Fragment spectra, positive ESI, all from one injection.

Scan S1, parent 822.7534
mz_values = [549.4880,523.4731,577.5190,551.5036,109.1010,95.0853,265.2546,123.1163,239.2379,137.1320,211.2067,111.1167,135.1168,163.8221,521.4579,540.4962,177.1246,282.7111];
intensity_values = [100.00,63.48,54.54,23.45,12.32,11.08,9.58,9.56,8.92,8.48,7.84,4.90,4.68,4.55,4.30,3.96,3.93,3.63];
assignment = ["C35H65O4+","C33H63O4+","C37H69O4+","C35H67O4+","C8H13+","C7H11+","","C9H15+","C16H31O+","C10H17+","C14H27O+","C8H15+","C10H15+","","C33H61O4+","","",""]
-> Lipid: TG 48:1 (C51H96O6, [M+NH4]+). RT 27.7 min.

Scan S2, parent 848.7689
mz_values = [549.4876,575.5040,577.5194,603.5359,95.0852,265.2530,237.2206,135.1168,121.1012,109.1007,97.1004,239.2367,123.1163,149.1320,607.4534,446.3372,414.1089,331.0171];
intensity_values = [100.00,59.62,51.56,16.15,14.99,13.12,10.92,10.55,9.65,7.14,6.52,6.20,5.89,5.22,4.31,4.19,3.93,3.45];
assignment = ["C35H65O4+","C37H67O4+","C37H69O4+","C39H71O4+","C7H11+","C18H33O+","C16H29O+","C10H15+","C9H13+","C8H13+","C7H13+","C16H31O+","C9H15+","C11H17+","","","",""]
-> Lipid: TG 50:2 (C53H98O6, [M+NH4]+). RT 27.7 min.

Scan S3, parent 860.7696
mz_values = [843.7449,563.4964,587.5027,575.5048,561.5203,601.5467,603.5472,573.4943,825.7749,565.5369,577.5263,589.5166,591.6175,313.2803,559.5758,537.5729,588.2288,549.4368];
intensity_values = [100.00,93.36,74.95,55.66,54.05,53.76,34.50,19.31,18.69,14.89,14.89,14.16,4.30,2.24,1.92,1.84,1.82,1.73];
assignment = ["C54H99O6+ (loss of NH3)","","C38H67O4+","C37H67O4+","","","","","","","","C38H69O4+","","","","","",""]
-> [M+NH4]+ of TG 51:3, C54H98O6 (rule-based lipid annotation). RT 27.7 min.

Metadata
Organism: Homo sapiens
Acquired on: LTQ Velos ETD
Sample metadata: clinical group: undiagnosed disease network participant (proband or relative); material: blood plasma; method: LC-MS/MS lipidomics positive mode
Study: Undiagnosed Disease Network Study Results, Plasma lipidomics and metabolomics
